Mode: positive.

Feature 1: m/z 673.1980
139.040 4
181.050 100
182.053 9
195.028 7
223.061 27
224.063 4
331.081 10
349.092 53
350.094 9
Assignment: The ion is C29H37O18+. Estimated probability 0.99. Retention time: 2.8 min.
Annotated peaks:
- 139.040 C7H7O3+
- 181.050 C9H9O4+
- 195.028 C9H7O5+
- 223.061 C11H11O5+
- 331.081 C17H15O7+
- 349.092 C17H17O8+

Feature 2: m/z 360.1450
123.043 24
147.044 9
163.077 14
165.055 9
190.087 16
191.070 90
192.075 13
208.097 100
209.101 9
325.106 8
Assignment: Ion C19H22NO6+, likely [M+H]+ of C19H21NO6; structure open. Likely class: Flavonoids. Estimated probability 0.97. Retention time: 2.8 min.
Possible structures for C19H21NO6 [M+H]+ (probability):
- Oc1ccc(C2Oc3cc(O)c(C4CCCN4)c(O)c3CC2O)cc1O (in silico) (0.12)
- Oc1ccc(C2Oc3c(c(O)cc(O)c3C3CCCN3)CC2O)cc1O (in silico) (0.03)
- none of these (0.85)
Annotated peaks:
- 123.043 C7H7O2+
- 147.044 C9H7O2+
- 165.055 C9H9O3+
- 190.087 C11H12NO2+
- 191.070 C11H11O3+
- 208.097 C11H14NO3+
- 325.106 C19H17O5+

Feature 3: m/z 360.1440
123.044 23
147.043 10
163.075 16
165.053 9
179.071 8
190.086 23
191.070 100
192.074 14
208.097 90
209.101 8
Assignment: Ion C19H22NO6+, likely [M+H]+ of C19H21NO6; structure open. Likely class: Flavonoids. Estimated probability 0.96. Retention time: 2.8 min.
Possible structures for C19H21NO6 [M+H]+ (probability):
- Oc1ccc(C2Oc3cc(O)c(C4CCCN4)c(O)c3CC2O)cc1O (in silico) (0.12)
- Oc1ccc(C2Oc3c(c(O)cc(O)c3C3CCCN3)CC2O)cc1O (in silico) (0.03)
- none of these (0.85)
Annotated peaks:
- 123.044 C7H7O2+
- 147.043 C9H7O2+
- 163.075 C10H11O2+
- 179.071 C10H11O3+
- 190.086 C11H12NO2+
- 191.070 C11H11O3+
- 208.097 C11H14NO3+

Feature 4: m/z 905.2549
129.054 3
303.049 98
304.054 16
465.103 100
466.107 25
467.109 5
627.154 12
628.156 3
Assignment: Ion C38H49O25+, likely [M+H]+ of C38H48O25; structure open. Likely class: Flavonoids. Estimated probability 0.97. Retention time: 2.9 min.
Annotated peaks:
- 303.049 C15H11O7+
- 465.103 C21H21O12+
- 627.154 C27H31O17+

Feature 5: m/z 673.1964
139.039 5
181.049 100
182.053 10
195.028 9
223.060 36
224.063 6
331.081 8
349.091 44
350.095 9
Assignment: The ion is C29H37O18+. Estimated probability 0.99. Retention time: 3.1 min.
Annotated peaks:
- 139.039 C7H7O3+
- 181.049 C9H9O4+
- 195.028 C9H7O5+
- 223.060 C11H11O5+
- 331.081 C17H15O7+
- 349.091 C17H17O8+

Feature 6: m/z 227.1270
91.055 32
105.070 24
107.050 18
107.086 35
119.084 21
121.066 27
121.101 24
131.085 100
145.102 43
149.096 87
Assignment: [M+H]+, C12H18O4, C1CC(=O)C(CC=CCCO)C1CC(=O)O, 12-hydroxyjasmonic acid [level 2]. Belongs to Lipids and lipid-like molecules / Fatty Acyls. Retention time: 3.2 min.
Annotated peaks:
- 91.055 C7H7+
- 105.070 C8H9+
- 107.050 C7H7O+
- 107.086 C8H11+
- 119.084 C9H11+
- 121.066 C8H9O+
- 121.101 C9H13+
- 131.085 C10H11+
- 145.102 C11H13+
- 149.096 C10H13O+

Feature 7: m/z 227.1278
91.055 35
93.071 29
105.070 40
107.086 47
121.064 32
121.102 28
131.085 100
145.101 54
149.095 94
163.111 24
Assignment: Neutral formula C12H18O4 ([M+H]+); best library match 12-hydroxyjasmonic acid, SMILES O=C(O)CC1CCC(=O)C1CC=CCCO. Compound class: Fatty Acyls. Retention time: 3.2 min.
Annotated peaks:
- 91.055 C7H7+
- 93.071 C7H9+
- 105.070 C8H9+
- 107.086 C8H11+
- 121.064 C8H9O+
- 121.102 C9H13+
- 131.085 C10H11+
- 145.101 C11H13+
- 149.095 C10H13O+
- 163.111 C11H15O+

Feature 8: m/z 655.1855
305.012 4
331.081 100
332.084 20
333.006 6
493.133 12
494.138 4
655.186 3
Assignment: The ion is C29H35O17+. Estimated probability 0.99. Retention time: 3.3 min.
Annotated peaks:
- 331.081 C17H15O7+
- 493.133 C23H25O12+
- 655.186 C29H35O17+ precursor

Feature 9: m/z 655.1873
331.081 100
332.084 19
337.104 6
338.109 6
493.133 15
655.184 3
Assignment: The ion is C29H35O17+. Estimated probability 0.99. Retention time: 3.3 min.
Annotated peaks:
- 331.081 C17H15O7+
- 493.133 C23H25O12+
- 655.184 C29H35O17+ precursor

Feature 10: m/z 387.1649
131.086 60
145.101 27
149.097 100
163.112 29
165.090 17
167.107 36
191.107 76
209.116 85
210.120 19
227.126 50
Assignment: Ion C18H27O9+, likely [M+H]+ of C18H26O9; structure open. Likely class: Fatty Acyls. Estimated probability 0.95. Retention time: 3.4 min.
Possible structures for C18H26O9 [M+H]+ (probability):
- O=C(O)CC1CCC(=O)C1CC=CCCOC1OC(CO)C(O)C(=O)C1O (in silico) (0.18)
- none of these (0.82)
Annotated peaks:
- 131.086 C10H11+
- 145.101 C11H13+
- 149.097 C10H13O+
- 163.112 C11H15O+
- 165.090 C10H13O2+
- 167.107 C10H15O2+
- 191.107 C12H15O2+
- 209.116 C12H17O3+
- 227.126 C12H19O4+

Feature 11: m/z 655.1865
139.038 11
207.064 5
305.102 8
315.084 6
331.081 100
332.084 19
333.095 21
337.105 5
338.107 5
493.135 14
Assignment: The ion is C29H35O17+. Estimated probability 0.99. Retention time: 3.4 min.
Annotated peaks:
- 139.038 C7H7O3+
- 207.064 C11H11O4+
- 305.102 C16H17O6+
- 315.084 C17H15O6+
- 331.081 C17H15O7+
- 333.095 C17H17O7+
- 337.105 C20H17O5+
- 493.135 C23H25O12+

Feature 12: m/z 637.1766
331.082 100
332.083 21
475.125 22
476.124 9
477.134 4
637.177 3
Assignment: The ion is C29H33O16+. Estimated probability 0.97. Retention time: 3.4 min.
Possible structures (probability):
- viscumneoside IV, COc1cc(O)c2c(=O)c(OC3OC(COC(=O)CC(C)(O)CC(=O)O)C(O)C(O)C3O)c(-c3ccc(O)c(OC)c3)oc2c1 as [M+H]+ (0.12)
- COc1cc(-c2[o+]c3cc(O)cc(O)c3cc2OC2OC(COC(=O)CC(C)(O)CC(=O)O)C(O)C(O)C2O)cc(OC)c1O as [M]+ (0.05)
- none of these (0.83)
Annotated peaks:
- 331.082 C17H15O7+
- 475.125 C23H23O11+
- 637.177 C29H33O16+ precursor

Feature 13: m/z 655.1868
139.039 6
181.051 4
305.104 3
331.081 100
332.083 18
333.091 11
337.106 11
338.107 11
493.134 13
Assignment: The ion is C29H35O17+. Estimated probability 0.99. Retention time: 3.5 min.
Annotated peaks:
- 139.039 C7H7O3+
- 331.081 C17H15O7+
- 333.091 C24H13O2+
- 337.106 C20H17O5+
- 338.107 C27H14+•
- 493.134 C23H25O12+

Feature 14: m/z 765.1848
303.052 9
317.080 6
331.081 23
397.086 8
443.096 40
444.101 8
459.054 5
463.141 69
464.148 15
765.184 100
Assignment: Ion C32H38NaO20+, likely [M+Na]+ of C32H38O20; structure open. Likely class: Flavonoids. Estimated probability 0.97. Retention time: 3.6 min.
Possible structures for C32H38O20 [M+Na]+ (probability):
- CC1OC(OCC2OC(Oc3c(-c4ccc(O)c(O)c4)oc4cc(O)cc(O)c4c3=O)C(OC3OCC(O)(CO)C3O)C(O)C2O)C(O)C(O)C1O (0.14)
- Saluenin, CC1OC(OCC2OC(Oc3c(-c4ccc(O)c(O)c4)oc4cc(O)cc(O)c4c3=O)C(O)C(O)C2O)C(OC2OCC(O)C(O)C2O)C(O)C1O (0.08)
- camellianoside, CC1OC(OCC2OC(Oc3c(-c4ccc(O)c(O)c4)oc4cc(O)cc(O)c4c3=O)C(O)C(O)C2O)C(O)C(OC2OCC(O)C(O)C2O)C1O (0.06)
- CC1OC(OCC2OC(Oc3c(-c4ccc(O)c(O)c4)oc4cc(O)cc(O)c4c3=O)C(O)C(OC3OCC(O)(CO)C3O)C2O)C(O)C(O)C1O (0.06)
- Helicianeoide B, CC1OC(Oc2c(-c3ccc(O)c(O)c3)oc3cc(O)cc(O)c3c2=O)C(OC2OC(COC3OCC(O)C(O)C3O)C(O)C(O)C2O)C(O)C1O (0.06)
- none of these (0.60)
Annotated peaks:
- 303.052 C15H11O7+
- 765.184 C32H38NaO20+ precursor

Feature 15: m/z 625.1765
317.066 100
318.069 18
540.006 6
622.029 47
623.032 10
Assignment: The ion is C28H33O16+. Likely class: Flavonoids. Estimated probability 1.00. Retention time: 4.0 min.
Annotated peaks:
- 317.066 C16H13O7+

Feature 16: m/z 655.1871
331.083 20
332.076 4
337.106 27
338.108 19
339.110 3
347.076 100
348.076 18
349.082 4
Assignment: The ion is C29H35O17+. Likely class: Flavonoids. Estimated probability 1.00. Retention time: 4.1 min.
Annotated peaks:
- 331.083 C17H15O7+
- 337.106 C20H17O5+
- 338.108 C27H14+•
- 347.076 C17H15O8+

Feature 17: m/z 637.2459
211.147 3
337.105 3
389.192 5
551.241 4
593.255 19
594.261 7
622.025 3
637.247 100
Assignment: Ion C29H42NaO14+, likely [M+Na]+ of C29H42O14; structure open. Estimated probability 0.92. Retention time: 4.2 min.
Annotated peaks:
- 389.192 C20H30NaO6+
- 593.255 C28H42NaO12+
- 637.247 C29H42NaO14+ precursor

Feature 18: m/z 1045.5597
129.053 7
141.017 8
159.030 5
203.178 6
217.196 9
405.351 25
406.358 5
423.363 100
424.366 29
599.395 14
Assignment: Ion C52H85O21+, likely [M+H]+ of C52H84O21; structure open. Estimated probability 0.95. Retention time: 5.7 min.
Possible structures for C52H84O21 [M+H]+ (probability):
- CC1OC(OC2C(OC3C(OC4CCC5(C)C(CCC6(C)C5CC=C5C7CC(C)(C)CC(OC8OCC(O)C(O)C8O)C7(C)CCC56C)C4(C)CO)OC(C(=O)O)C(O)C3O)OCC(O)C2O)C(O)C(O)C1O (0.18)
- none of these (0.82)
Annotated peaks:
- 159.030 C6H7O5+
- 203.178 C15H23+
- 217.196 C16H25+
- 405.351 C30H45+
- 423.363 C30H47O+
- 599.395 C36H55O7+

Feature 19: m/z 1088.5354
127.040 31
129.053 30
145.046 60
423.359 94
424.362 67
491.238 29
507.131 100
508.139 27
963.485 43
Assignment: No annotation. Retention time: 6.2 min.

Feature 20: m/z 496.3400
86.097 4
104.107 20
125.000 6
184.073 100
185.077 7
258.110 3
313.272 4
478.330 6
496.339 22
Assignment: lysophosphatidylcholine; LPC 16:0; C24H50NO7P; [M+H]+. Retention time: 7.0 min.
Annotated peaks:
- 104.107 C5H14NO+
- 125.000 C2H6O4P+
- 184.073 C5H15NO4P+
- 313.272 C19H37O3+
- 478.330 C24H49NO6P+
- 496.339 C24H51NO7P+ precursor

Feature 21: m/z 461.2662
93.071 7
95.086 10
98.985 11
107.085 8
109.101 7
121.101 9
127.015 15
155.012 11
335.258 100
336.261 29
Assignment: Ion C23H42O7P+, likely [M+H]+ of C23H41O7P; structure open. Likely class: Glycerophospholipids. Estimated probability 1.00. Retention time: 7.1 min.
Possible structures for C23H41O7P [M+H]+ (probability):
- CCC=CCC=CCC=CCCCCCCCC(=O)OCC(O)COP(=O)(O)OCC (0.44)
- CCC=CCC=CCC=CCCCCCCCC(=O)OC(CO)COP(=O)(O)OCC (in silico) (0.04)
- none of these (0.52)
Annotated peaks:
- 95.086 C7H11+
- 98.985 H4O4P+
- 107.085 C8H11+
- 109.101 C8H13+
- 121.101 C9H13+
- 127.015 C2H8O4P+
- 335.258 C21H35O3+

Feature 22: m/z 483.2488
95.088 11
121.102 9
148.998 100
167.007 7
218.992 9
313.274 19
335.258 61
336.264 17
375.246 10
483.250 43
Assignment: Ion C23H41NaO7P+, likely [M+Na]+ of C23H41O7P; structure open. Likely class: Glycerophospholipids. Estimated probability 0.98. Retention time: 7.1 min.
Possible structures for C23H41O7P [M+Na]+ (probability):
- CCC=CCC=CCC=CCCCCCCCC(=O)OCC(O)COP(=O)(O)OCC (0.43)
- CCC=CCC=CCC=CCCCCCCCC(=O)OC(CO)COP(=O)(O)OCC (in silico) (0.03)
- none of these (0.54)
Annotated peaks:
- 121.102 C9H13+
- 148.998 C2H7NaO4P+
- 167.007 C2H9NaO5P+
- 313.274 C19H37O3+
- 335.258 C21H35O3+
- 483.250 C23H41NaO7P+ precursor

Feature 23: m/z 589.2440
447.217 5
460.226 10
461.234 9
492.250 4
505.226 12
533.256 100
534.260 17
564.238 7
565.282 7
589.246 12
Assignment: Unassigned. Retention time: 8.8 min.

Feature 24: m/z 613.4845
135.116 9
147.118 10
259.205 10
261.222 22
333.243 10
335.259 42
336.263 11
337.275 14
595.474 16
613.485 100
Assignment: The ion is C39H65O5+. Likely class: Glycerolipids. Estimated probability 1.00. Retention time: 9.6 min.
Annotated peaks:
- 135.116 C10H15+
- 147.118 C11H15+
- 259.205 C18H27O+
- 261.222 C18H29O+
- 333.243 C21H33O3+
- 335.259 C21H35O3+
- 337.275 C21H37O3+
- 595.474 C39H63O4+
- 613.485 C39H65O5+ precursor

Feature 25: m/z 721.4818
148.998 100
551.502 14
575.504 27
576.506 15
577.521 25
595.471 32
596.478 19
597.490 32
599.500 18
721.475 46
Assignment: [M+Na]+ of C39H71O8P: CCC=CCC=CCC=CCCCCCCCC(=O)OC(COC(=O)CCCCCCCCCCCCCCC)COP(=O)(O)OCC, or an isomer much like it. Likely class: Glycerophospholipids. Estimated probability 0.91. Retention time: 9.9 min.
Possible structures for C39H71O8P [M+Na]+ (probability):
- CCC=CCC=CCC=CCCCCCCCC(=O)OC(COC(=O)CCCCCCCCCCCCCCC)COP(=O)(O)OCC (0.31)
- CCCC=CCC=CCCCCCCCC(=O)OC(COC(=O)CCCCCCCC=CCCCCCCCC)COP(=O)(O)OCC (0.04)
- CCC=CCC=CCC=CCCCCCCCCCC(=O)OC(COC(=O)CCCCCCCCCCCCC)COP(=O)(O)OCC (0.03)
- none of these (0.62)
Annotated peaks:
- 148.998 C2H7NaO4P+
- 577.521 C37H69O4+
- 599.500 C37H68NaO4+
- 721.475 C39H71NaO8P+ precursor

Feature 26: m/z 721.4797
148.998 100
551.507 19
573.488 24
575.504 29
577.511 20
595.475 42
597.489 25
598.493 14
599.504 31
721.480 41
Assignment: [M+Na]+ of C39H71O8P: CCC=CCC=CCC=CCCCCCCCC(=O)OC(COC(=O)CCCCCCCCCCCCCCC)COP(=O)(O)OCC, or an isomer much like it. Likely class: Glycerophospholipids. Estimated probability 0.90. Retention time: 9.9 min.
Possible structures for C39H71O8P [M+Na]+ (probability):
- CCC=CCC=CCC=CCCCCCCCC(=O)OC(COC(=O)CCCCCCCCCCCCCCC)COP(=O)(O)OCC (0.31)
- CCCC=CCC=CCCCCCCCC(=O)OC(COC(=O)CCCCCCCC=CCCCCCCCC)COP(=O)(O)OCC (0.04)
- CCC=CCC=CCC=CCCCCCCCCCC(=O)OC(COC(=O)CCCCCCCCCCCCC)COP(=O)(O)OCC (0.03)
- none of these (0.62)
Annotated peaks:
- 148.998 C2H7NaO4P+
- 551.507 C35H67O4+
- 597.489 C37H66NaO4+
- 598.493 C37H67NaO4+•
- 599.504 C37H68NaO4+
- 721.480 C39H71NaO8P+ precursor

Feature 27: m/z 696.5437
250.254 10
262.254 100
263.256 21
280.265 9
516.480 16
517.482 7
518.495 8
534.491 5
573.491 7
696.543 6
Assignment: Ion C40H74NO8+, likely [M+H]+ of C40H73NO8; structure open. Likely class: Sphingolipids. Estimated probability 0.98. Retention time: 10.0 min.
Annotated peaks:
- 250.254 C17H32N+
- 262.254 C18H32N+
- 280.265 C18H34NO+
- 516.480 C34H62NO2+
- 518.495 C34H64NO2+
- 534.491 C34H64NO3+
- 573.491 C37H65O4+
- 696.543 C40H74NO8+ precursor

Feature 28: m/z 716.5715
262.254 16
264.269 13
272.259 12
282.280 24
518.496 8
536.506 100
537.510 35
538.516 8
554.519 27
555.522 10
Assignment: Ion C40H78NO9+, likely [M+H]+ of C40H77NO9; structure open. Likely class: Sphingolipids. Estimated probability 0.97. Retention time: 10.1 min.
Annotated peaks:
- 262.254 C18H32N+
- 264.269 C18H34N+
- 272.259 C16H34NO2+
- 282.280 C18H36NO+
- 518.496 C34H64NO2+
- 536.506 C34H66NO3+

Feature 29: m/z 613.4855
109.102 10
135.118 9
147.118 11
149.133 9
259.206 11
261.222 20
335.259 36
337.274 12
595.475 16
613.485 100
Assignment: Ion C39H65O5+, likely [M+H]+ of C39H64O5; structure open. Likely class: Glycerolipids. Estimated probability 0.95. Retention time: 10.2 min.
Annotated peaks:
- 109.102 C8H13+
- 135.118 C10H15+
- 147.118 C11H15+
- 149.133 C11H17+
- 259.206 C18H27O+
- 261.222 C18H29O+
- 335.259 C21H35O3+
- 337.274 C21H37O3+
- 595.475 C39H63O4+
- 613.485 C39H65O5+ precursor

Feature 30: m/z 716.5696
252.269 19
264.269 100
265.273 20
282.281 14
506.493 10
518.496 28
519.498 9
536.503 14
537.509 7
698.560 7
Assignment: Ion C40H78NO9+, likely [M+H]+ of C40H77NO9; structure open. Likely class: Sphingolipids. Estimated probability 1.00. Retention time: 10.3 min.
Annotated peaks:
- 252.269 C17H34N+
- 264.269 C18H34N+
- 282.281 C18H36NO+
- 506.493 C33H64NO2+
- 518.496 C34H64NO2+
- 536.503 C34H66NO3+
- 698.560 C40H76NO8+

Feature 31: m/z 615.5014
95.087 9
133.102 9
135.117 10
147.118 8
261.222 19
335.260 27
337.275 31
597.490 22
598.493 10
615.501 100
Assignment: Tentative composition C39H67O5+. Retention time: 10.5 min.
Annotated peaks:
- 95.087 C7H11+
- 133.102 C10H13+
- 135.117 C10H15+
- 261.222 C18H29O+
- 335.260 C21H35O3+
- 337.275 C21H37O3+
- 597.490 C39H65O4+
- 615.501 C39H67O5+ precursor

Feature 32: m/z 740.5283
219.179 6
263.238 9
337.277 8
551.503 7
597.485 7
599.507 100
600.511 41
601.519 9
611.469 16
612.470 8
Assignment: Ion C41H75NO8P+, likely [M+H]+ of C41H74NO8P; structure open. Likely class: Glycerophospholipids. Estimated probability 0.94. Retention time: 11.0 min.
Annotated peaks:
- 263.238 C18H31O+
- 551.503 C35H67O4+
- 599.507 C39H67O4+
- 601.519 C39H69O4+
- 611.469 C39H63O5+

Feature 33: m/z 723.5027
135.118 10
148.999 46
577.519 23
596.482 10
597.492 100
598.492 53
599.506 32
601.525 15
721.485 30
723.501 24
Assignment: Ion C41H72O8P+, likely [M+H]+ of C41H71O8P; structure open. Estimated probability 0.91. Retention time: 11.3 min.
Possible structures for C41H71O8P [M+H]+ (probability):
- CCC=CCC=CCC=CCCCCCCCC(=O)OC(COC(=O)CCCCCCCC=CCC=CCCCCC)COP(=O)(O)OCC (0.30)
- none of these (0.70)
Annotated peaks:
- 135.118 C10H15+
- 148.999 C4H6O4P+
- 577.519 C37H69O4+
- 597.492 C39H65O4+
- 598.492 C39H66O4+•
- 599.506 C39H67O4+
- 723.501 C41H72O8P+ precursor

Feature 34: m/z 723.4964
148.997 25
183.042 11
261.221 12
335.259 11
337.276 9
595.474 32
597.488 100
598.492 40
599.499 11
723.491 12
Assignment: Ion C41H72O8P+, likely [M+H]+ of C41H71O8P; structure open. Estimated probability 0.97. Retention time: 13.0 min.
Possible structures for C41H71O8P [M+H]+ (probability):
- CCC=CCC=CCC=CCCCCCCCC(=O)OC(COC(=O)CCCCCCCC=CCC=CCCCCC)COP(=O)(O)OCC (0.30)
- none of these (0.70)
Annotated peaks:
- 183.042 C5H12O5P+
- 261.221 C18H29O+
- 335.259 C21H35O3+
- 337.276 C21H37O3+
- 723.491 C41H72O8P+ precursor

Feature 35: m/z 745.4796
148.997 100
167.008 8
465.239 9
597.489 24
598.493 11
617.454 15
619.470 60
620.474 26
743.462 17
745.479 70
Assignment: Ion C41H71NaO8P+, likely [M+Na]+ of C41H71O8P; structure open. Likely class: Glycerophospholipids. Estimated probability 0.95. Retention time: 13.0 min.
Possible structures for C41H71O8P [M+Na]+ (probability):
- CCC=CCC=CCC=CCCCCCCCC(=O)OC(COC(=O)CCCCCCCC=CCC=CCCCCC)COP(=O)(O)OCC (0.30)
- none of these (0.70)
Annotated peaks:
- 148.997 C2H7NaO4P+
- 167.008 C2H9NaO5P+
- 745.479 C41H71NaO8P+ precursor

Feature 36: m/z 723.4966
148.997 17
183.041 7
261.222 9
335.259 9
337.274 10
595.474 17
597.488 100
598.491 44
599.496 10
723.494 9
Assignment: Ion C41H72O8P+, likely [M+H]+ of C41H71O8P; structure open. Estimated probability 0.99. Retention time: 13.1 min.
Possible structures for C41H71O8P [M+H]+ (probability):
- CCC=CCC=CCC=CCCCCCCCC(=O)OC(COC(=O)CCCCCCCC=CCC=CCCCCC)COP(=O)(O)OCC (0.30)
- none of these (0.70)
Annotated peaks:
- 183.041 C5H12O5P+
- 261.222 C18H29O+
- 335.259 C21H35O3+
- 337.274 C21H37O3+
- 723.494 C41H72O8P+ precursor

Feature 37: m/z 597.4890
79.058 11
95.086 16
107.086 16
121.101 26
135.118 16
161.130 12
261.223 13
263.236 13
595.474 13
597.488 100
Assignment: Tentative composition C39H65O4+. Estimated probability 0.68. Retention time: 13.1 min.
Annotated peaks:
- 95.086 C7H11+
- 107.086 C8H11+
- 121.101 C9H13+
- 135.118 C10H15+
- 261.223 C18H29O+
- 263.236 C18H31O+
- 597.488 C39H65O4+ precursor

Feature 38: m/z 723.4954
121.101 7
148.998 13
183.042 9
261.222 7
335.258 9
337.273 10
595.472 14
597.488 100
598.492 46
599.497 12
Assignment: Ion C41H72O8P+, likely [M+H]+ of C41H71O8P; structure open. Estimated probability 0.99. Retention time: 13.1 min.
Possible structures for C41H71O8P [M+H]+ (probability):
- CCC=CCC=CCC=CCCCCCCCC(=O)OC(COC(=O)CCCCCCCC=CCC=CCCCCC)COP(=O)(O)OCC (0.30)
- none of these (0.70)
Annotated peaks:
- 121.101 C9H13+
- 183.042 C5H12O5P+
- 261.222 C18H29O+
- 335.258 C21H35O3+
- 337.273 C21H37O3+

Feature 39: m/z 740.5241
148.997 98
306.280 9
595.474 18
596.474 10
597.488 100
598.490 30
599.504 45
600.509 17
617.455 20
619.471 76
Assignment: PE 36:4, C41H74NO8P, [M+H]+; phosphatidylethanolamine by its class-specific fragments. Retention time: 13.1 min.
Annotated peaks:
- 306.280 C20H36NO+
- 599.504 C39H67O4+
- 617.455 C34H66O7P+
- 619.471 C34H68O7P+

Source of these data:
Source given for the study: food metagenome
Instrument: maXis
Study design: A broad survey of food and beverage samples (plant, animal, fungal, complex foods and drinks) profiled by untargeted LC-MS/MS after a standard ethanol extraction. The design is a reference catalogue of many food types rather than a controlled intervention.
Material: Beans_dry_cooked_NS_as_to_type_and_as_to_fat_added_in_cooking
Food category: food_source_plant
Extract: ethanol-water (19:1)
Setting: solid material, frozen
Method: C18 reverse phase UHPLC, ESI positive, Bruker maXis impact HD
Title: GFOP - Food - Beverage - Data set 1
Tags: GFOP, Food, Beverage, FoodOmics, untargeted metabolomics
